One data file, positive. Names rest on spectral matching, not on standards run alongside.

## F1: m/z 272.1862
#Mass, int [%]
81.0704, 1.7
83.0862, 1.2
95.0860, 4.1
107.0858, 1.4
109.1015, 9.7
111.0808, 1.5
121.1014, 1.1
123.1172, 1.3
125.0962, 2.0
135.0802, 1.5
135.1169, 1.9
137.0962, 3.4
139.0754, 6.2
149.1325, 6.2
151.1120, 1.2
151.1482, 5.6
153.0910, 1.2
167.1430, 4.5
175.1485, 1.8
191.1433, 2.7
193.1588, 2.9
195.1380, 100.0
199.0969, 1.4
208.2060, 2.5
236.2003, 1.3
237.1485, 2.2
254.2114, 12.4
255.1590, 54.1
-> The ion is C14H26NO4+. Elutes at 289 s.
Peak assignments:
  95.0860 = C7H11+ (C7H15NO4 lost)
  109.1015 = C8H13+ (C6H13NO4 lost)
  139.0754 = C8H11O2+ (C6H15NO2 lost)
  149.1325 = C11H17+ (C3H9NO4 lost)
  151.1482 = C11H19+ (C3H7NO4 lost)
  167.1430 = C11H19O+ (C3H7NO3 lost)
  195.1380 = C12H19O2+ (C2H7NO2 lost)
  255.1590 = C14H23O4+ (NH3 lost)

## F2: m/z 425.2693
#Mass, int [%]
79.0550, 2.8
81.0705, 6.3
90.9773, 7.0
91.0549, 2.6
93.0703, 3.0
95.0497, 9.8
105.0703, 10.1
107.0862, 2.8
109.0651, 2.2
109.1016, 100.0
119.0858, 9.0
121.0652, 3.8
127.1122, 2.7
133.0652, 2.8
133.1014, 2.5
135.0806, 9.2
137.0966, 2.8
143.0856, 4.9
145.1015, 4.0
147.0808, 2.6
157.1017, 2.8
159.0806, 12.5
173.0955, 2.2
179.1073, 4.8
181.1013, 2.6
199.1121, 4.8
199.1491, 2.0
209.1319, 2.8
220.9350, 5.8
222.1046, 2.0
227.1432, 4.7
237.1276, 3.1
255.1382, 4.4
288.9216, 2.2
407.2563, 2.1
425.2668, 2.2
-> The ion is C27H37O4+. Class: Prenol lipids. Elutes at 350 s.
Peak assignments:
  81.0705 = C6H9+
  95.0497 = C6H7O+
  105.0703 = C8H9+
  109.1016 = C8H13+
  119.0858 = C9H11+
  135.0806 = C9H11O+
  143.0856 = C11H11+
  145.1015 = C11H13+
  159.0806 = C11H11O+
  179.1073 = C11H15O2+
  199.1121 = C14H15O+
  227.1432 = C16H19O+ (C11H18O3 lost)
  255.1382 = C17H19O2+ (C10H18O2 lost)
  425.2668 = precursor

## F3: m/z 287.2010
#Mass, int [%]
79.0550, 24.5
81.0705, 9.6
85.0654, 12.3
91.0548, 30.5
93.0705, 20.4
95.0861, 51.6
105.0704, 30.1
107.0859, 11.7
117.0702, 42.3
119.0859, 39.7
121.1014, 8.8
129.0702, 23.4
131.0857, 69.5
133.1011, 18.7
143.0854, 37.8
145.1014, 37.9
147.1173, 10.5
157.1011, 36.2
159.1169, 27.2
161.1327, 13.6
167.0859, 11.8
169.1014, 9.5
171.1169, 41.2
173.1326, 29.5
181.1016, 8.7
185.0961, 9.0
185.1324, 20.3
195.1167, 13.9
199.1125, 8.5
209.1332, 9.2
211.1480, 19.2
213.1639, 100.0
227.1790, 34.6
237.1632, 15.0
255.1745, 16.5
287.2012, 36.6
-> The ion is C19H27O2+. Elutes at 379 s.
Peak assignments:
  79.0550 = C6H7+
  81.0705 = C6H9+
  85.0654 = C5H9O+
  91.0548 = C7H7+ (C12H20O2 lost)
  93.0705 = C7H9+ (C12H18O2 lost)
  95.0861 = C7H11+ (C12H16O2 lost)
  105.0704 = C8H9+ (C11H18O2 lost)
  107.0859 = C8H11+ (C11H16O2 lost)
  117.0702 = C9H9+ (C10H18O2 lost)
  119.0859 = C9H11+ (C10H16O2 lost)
  121.1014 = C9H13+ (C10H14O2 lost)
  129.0702 = C10H9+ (C9H18O2 lost)
  131.0857 = C10H11+ (C9H16O2 lost)
  133.1011 = C10H13+ (C9H14O2 lost)
  143.0854 = C11H11+ (C8H16O2 lost)
  145.1014 = C11H13+ (C8H14O2 lost)
  147.1173 = C11H15+ (C8H12O2 lost)
  157.1011 = C12H13+ (C7H14O2 lost)
  159.1169 = C12H15+ (C7H12O2 lost)
  161.1327 = C12H17+ (C7H10O2 lost)
  169.1014 = C13H13+ (C6H14O2 lost)
  171.1169 = C13H15+ (C6H12O2 lost)
  173.1326 = C13H17+ (C6H10O2 lost)
  185.0961 = C13H13O+ (C6H14O lost)
  185.1324 = C14H17+ (C5H10O2 lost)
  199.1125 = C14H15O+ (C5H12O lost)
  209.1332 = C16H17+ (C3H10O2 lost)
  211.1480 = C16H19+ (C3H8O2 lost)
  213.1639 = C16H21+ (C3H6O2 lost)
  227.1790 = C17H23+ (C2H4O2 lost)
  237.1632 = C18H21+ (CH6O2 lost)
  255.1745 = C18H23O+ (CH4O lost)
  287.2012 = precursor

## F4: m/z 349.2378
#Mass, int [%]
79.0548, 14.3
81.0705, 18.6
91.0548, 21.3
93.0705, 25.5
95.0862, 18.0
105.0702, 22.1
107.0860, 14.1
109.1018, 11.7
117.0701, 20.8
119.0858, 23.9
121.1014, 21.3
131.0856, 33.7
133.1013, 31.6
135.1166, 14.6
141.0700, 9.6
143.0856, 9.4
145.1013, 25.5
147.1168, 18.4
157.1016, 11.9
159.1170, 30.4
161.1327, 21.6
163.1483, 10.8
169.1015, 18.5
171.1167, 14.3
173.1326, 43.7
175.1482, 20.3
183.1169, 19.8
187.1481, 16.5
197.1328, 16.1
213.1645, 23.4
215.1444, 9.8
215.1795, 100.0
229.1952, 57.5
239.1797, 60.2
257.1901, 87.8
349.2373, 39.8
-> The ion is C21H33O4+. Elutes at 315 s.
Peak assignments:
  79.0548 = C6H7+
  81.0705 = C6H9+
  91.0548 = C7H7+
  93.0705 = C7H9+
  95.0862 = C7H11+
  105.0702 = C8H9+
  107.0860 = C8H11+
  109.1018 = C8H13+
  117.0701 = C9H9+
  119.0858 = C9H11+
  121.1014 = C9H13+
  131.0856 = C10H11+
  133.1013 = C10H13+
  135.1166 = C10H15+
  141.0700 = C11H9+
  143.0856 = C11H11+
  145.1013 = C11H13+
  147.1168 = C11H15+
  157.1016 = C12H13+ (C9H20O4 lost)
  159.1170 = C12H15+ (C9H18O4 lost)
  161.1327 = C12H17+ (C9H16O4 lost)
  163.1483 = C12H19+ (C9H14O4 lost)
  169.1015 = C13H13+ (C8H20O4 lost)
  171.1167 = C13H15+ (C8H18O4 lost)
  173.1326 = C13H17+ (C8H16O4 lost)
  175.1482 = C13H19+ (C8H14O4 lost)
  183.1169 = C14H15+ (C7H18O4 lost)
  187.1481 = C14H19+ (C7H14O4 lost)
  213.1645 = C16H21+ (C5H12O4 lost)
  215.1444 = C15H19O+ (C6H14O3 lost)
  215.1795 = C16H23+ (C5H10O4 lost)
  229.1952 = C17H25+ (C4H8O4 lost)
  239.1797 = C18H23+ (C3H10O4 lost)
  257.1901 = C18H25O+ (C3H8O3 lost)
  349.2373 = precursor

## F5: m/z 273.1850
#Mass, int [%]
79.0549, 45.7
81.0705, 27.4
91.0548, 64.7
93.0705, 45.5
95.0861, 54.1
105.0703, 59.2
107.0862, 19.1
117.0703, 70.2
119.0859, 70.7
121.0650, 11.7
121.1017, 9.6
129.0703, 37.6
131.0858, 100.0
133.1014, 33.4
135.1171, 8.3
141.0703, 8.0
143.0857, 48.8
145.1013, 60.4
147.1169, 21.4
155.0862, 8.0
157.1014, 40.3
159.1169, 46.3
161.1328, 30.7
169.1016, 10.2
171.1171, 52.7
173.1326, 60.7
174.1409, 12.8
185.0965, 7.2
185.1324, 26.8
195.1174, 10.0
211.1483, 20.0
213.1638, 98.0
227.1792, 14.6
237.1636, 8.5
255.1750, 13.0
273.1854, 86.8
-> The ion is C18H25O2+. Elutes at 323 s.
Peak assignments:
  79.0549 = C6H7+ (C12H18O2 lost)
  81.0705 = C6H9+ (C12H16O2 lost)
  91.0548 = C7H7+ (C11H18O2 lost)
  93.0705 = C7H9+ (C11H16O2 lost)
  95.0861 = C7H11+ (C11H14O2 lost)
  105.0703 = C8H9+ (C10H16O2 lost)
  107.0862 = C8H11+ (C10H14O2 lost)
  117.0703 = C9H9+ (C9H16O2 lost)
  119.0859 = C9H11+ (C9H14O2 lost)
  121.0650 = C8H9O+ (C10H16O lost)
  121.1017 = C9H13+ (C9H12O2 lost)
  129.0703 = C10H9+ (C8H16O2 lost)
  131.0858 = C10H11+ (C8H14O2 lost)
  133.1014 = C10H13+ (C8H12O2 lost)
  135.1171 = C10H15+ (C8H10O2 lost)
  141.0703 = C11H9+ (C7H16O2 lost)
  143.0857 = C11H11+ (C7H14O2 lost)
  145.1013 = C11H13+ (C7H12O2 lost)
  147.1169 = C11H15+ (C7H10O2 lost)
  155.0862 = C12H11+ (C6H14O2 lost)
  157.1014 = C12H13+ (C6H12O2 lost)
  159.1169 = C12H15+ (C6H10O2 lost)
  161.1328 = C12H17+ (C6H8O2 lost)
  169.1016 = C13H13+ (C5H12O2 lost)
  171.1171 = C13H15+ (C5H10O2 lost)
  173.1326 = C13H17+ (C5H8O2 lost)
  174.1409 = C13H18+•
  185.0965 = C13H13O+ (C5H12O lost)
  185.1324 = C14H17+ (C4H8O2 lost)
  195.1174 = C15H15+ (C3H10O2 lost)
  211.1483 = C16H19+ (C2H6O2 lost)
  213.1638 = C16H21+ (C2H4O2 lost)
  227.1792 = C17H23+ (CH2O2 lost)
  237.1636 = C18H21+ (2 H2O lost)
  255.1750 = C18H23O+ (H2O lost)
  273.1854 = precursor

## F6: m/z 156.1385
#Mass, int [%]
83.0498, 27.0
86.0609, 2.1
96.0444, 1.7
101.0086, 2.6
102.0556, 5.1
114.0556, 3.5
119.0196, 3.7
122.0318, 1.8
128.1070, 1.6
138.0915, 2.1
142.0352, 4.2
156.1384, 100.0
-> The ion is C9H18NO+. Elutes at 39 s.
Peak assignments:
  83.0498 = C5H7O+ (C4H11N lost)
  86.0609 = C4H8NO+ (C5H10 lost)
  128.1070 = C7H14NO+ (C2H4 lost)
  156.1384 = precursor

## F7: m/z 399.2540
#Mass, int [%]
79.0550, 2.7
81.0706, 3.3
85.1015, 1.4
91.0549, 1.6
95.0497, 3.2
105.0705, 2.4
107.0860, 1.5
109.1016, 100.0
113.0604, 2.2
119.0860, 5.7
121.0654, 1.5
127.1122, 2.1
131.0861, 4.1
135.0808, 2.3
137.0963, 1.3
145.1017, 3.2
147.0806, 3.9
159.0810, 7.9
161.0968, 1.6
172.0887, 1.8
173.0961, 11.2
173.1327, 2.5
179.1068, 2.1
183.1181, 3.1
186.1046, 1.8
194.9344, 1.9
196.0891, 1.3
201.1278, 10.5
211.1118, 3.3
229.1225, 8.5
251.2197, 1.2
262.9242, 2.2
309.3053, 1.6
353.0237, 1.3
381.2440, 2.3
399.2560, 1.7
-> The ion is C25H35O4+. Elutes at 333 s.
Peak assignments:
  109.1016 = C8H13+
  119.0860 = C9H11+
  131.0861 = C10H11+
  159.0810 = C11H11O+
  173.0961 = C12H13O+
  201.1278 = C14H17O+ (C11H18O3 lost)
  229.1225 = C15H17O2+ (C10H18O2 lost)
  399.2560 = precursor

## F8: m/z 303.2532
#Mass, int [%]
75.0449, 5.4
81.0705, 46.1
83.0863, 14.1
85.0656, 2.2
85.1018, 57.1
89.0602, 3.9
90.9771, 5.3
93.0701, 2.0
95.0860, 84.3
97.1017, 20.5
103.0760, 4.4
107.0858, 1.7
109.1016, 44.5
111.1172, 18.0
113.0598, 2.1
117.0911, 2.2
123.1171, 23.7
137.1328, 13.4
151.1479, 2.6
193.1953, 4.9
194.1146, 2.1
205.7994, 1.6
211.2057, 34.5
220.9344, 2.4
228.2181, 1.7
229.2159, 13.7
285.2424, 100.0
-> Level 3: C17H34O4 | [M+H]+ | MG 14:0 or isomer. The spectrum gives chain length, not branching or attachment site. Compound class: monoacylglycerol. Elutes at 337 s.
Peak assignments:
  75.0449 = C3H7O2+
  81.0705 = C6H9+
  83.0863 = C6H11+
  85.0656 = C5H9O+
  85.1018 = C6H13+
  95.0860 = C7H11+
  97.1017 = C7H13+
  103.0760 = C5H11O2+
  109.1016 = C8H13+ (C9H22O4 lost)
  111.1172 = C8H15+ (C9H20O4 lost)
  117.0911 = C6H13O2+ (C11H22O2 lost)
  123.1171 = C9H15+ (C8H20O4 lost)
  137.1328 = C10H17+ (C7H18O4 lost)
  151.1479 = C11H19+ (C6H16O4 lost)
  193.1953 = C14H25+ (C3H10O4 lost)
  211.2057 = C14H27O+ (C3H8O3 lost)
  229.2159 = C14H29O2+ (C3H6O2 lost)
  285.2424 = C17H33O3+ (H2O lost)

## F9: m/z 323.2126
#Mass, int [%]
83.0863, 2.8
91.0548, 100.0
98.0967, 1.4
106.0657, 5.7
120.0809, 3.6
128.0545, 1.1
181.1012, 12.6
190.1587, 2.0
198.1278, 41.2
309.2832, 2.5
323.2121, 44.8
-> Ion C21H27N2O+, likely [M+H]+ of C21H26N2O; structure open. Elutes at 376 s.
Peak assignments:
  91.0548 = C7H7+
  106.0657 = C7H8N+
  181.1012 = C14H13+ (C7H14N2O lost)
  198.1278 = C14H16N+ (C7H11NO lost)
  323.2121 = precursor
Structure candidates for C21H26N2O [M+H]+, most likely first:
  3-Cyclohexyl-1,1-dibenzylurea, O=C(NC1CCCCC1)N(Cc1ccccc1)Cc1ccccc1, p=35%
  not listed, p=65%

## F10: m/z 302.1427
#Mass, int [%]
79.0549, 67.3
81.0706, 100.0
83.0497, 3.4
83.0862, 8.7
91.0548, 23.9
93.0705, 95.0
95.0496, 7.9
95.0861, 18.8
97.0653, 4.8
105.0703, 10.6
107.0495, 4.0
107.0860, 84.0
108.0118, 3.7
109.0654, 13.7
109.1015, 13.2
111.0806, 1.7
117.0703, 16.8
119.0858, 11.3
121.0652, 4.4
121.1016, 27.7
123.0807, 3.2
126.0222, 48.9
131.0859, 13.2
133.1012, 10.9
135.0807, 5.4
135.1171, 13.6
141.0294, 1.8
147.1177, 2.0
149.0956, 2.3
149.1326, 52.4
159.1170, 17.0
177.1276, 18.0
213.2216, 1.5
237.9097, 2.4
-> The ion is C14H24NO4S+. Elutes at 349 s.
Peak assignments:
  79.0549 = C6H7+
  81.0706 = C6H9+
  83.0862 = C6H11+
  91.0548 = C7H7+
  93.0705 = C7H9+
  95.0496 = C6H7O+
  95.0861 = C7H11+
  97.0653 = C6H9O+
  105.0703 = C8H9+ (C6H15NO4S lost)
  107.0495 = C7H7O+ (C7H17NO3S lost)
  107.0860 = C8H11+ (C6H13NO4S lost)
  109.0654 = C7H9O+ (C7H15NO3S lost)
  109.1015 = C8H13+ (C6H11NO4S lost)
  117.0703 = C9H9+ (C5H15NO4S lost)
  119.0858 = C9H11+ (C5H13NO4S lost)
  121.0652 = C8H9O+ (C6H15NO3S lost)
  121.1016 = C9H13+ (C5H11NO4S lost)
  126.0222 = C2H8NO3S+ (C12H16O lost)
  131.0859 = C10H11+ (C4H13NO4S lost)
  133.1012 = C10H13+ (C4H11NO4S lost)
  135.0807 = C9H11O+ (C5H13NO3S lost)
  135.1171 = C10H15+ (C4H9NO4S lost)
  149.1326 = C11H17+ (C3H7NO4S lost)
  159.1170 = C12H15+ (C2H9NO4S lost)
  177.1276 = C12H17O+ (C2H7NO3S lost)

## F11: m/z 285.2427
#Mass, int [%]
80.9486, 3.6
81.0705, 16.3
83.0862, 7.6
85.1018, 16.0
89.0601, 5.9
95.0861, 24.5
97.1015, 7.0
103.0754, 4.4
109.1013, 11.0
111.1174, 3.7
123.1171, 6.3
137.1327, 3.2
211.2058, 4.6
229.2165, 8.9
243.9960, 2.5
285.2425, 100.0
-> The ion is C17H33O3+. Elutes at 337 s.
Peak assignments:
  81.0705 = C6H9+
  83.0862 = C6H11+
  85.1018 = C6H13+
  95.0861 = C7H11+ (C10H22O3 lost)
  97.1015 = C7H13+ (C10H20O3 lost)
  103.0754 = C5H11O2+ (C12H22O lost)
  109.1013 = C8H13+ (C9H20O3 lost)
  111.1174 = C8H15+ (C9H18O3 lost)
  123.1171 = C9H15+ (C8H18O3 lost)
  137.1327 = C10H17+ (C7H16O3 lost)
  211.2058 = C14H27O+ (C3H6O2 lost)
  229.2165 = C14H29O2+ (C3H4O lost)
  285.2425 = precursor

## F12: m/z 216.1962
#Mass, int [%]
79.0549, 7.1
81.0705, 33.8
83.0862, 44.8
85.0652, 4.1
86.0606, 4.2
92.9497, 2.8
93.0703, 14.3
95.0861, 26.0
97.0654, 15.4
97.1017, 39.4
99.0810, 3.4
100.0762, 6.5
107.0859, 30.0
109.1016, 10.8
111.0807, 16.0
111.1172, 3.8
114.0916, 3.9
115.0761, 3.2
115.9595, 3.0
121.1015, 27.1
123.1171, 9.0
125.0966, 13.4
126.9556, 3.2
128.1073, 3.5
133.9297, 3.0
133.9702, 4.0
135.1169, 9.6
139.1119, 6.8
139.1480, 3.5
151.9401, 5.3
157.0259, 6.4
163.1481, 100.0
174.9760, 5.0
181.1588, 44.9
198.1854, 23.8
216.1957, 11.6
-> The ion is C12H26NO2+. Elutes at 248 s.
Peak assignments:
  79.0549 = C6H7+ (C6H19NO2 lost)
  81.0705 = C6H9+ (C6H17NO2 lost)
  83.0862 = C6H11+ (C6H15NO2 lost)
  85.0652 = C5H9O+ (C7H17NO lost)
  86.0606 = C4H8NO+ (C8H18O lost)
  93.0703 = C7H9+ (C5H17NO2 lost)
  95.0861 = C7H11+ (C5H15NO2 lost)
  97.0654 = C6H9O+ (C6H17NO lost)
  97.1017 = C7H13+ (C5H13NO2 lost)
  100.0762 = C5H10NO+ (C7H16O lost)
  107.0859 = C8H11+ (C4H15NO2 lost)
  109.1016 = C8H13+ (C4H13NO2 lost)
  111.0807 = C7H11O+ (C5H15NO lost)
  121.1015 = C9H13+ (C3H13NO2 lost)
  123.1171 = C9H15+ (C3H11NO2 lost)
  135.1169 = C10H15+ (C2H11NO2 lost)
  139.1119 = C9H15O+ (C3H11NO lost)
  163.1481 = C12H19+ (2 H2O + NH3 lost)
  181.1588 = C12H21O+ (H2O + NH3 lost)
  198.1854 = C12H24NO+ (H2O lost)
  216.1957 = precursor

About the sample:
Source: Stachytarpheta cayennensis
MS platform: Q Exactive
Preparation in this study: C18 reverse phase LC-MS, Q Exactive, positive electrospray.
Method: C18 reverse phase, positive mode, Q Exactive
Latitude and longitude as deposited: 21.64 N, 158.07 W
Extract: methanol-water (4:1)
Material: plant
Study: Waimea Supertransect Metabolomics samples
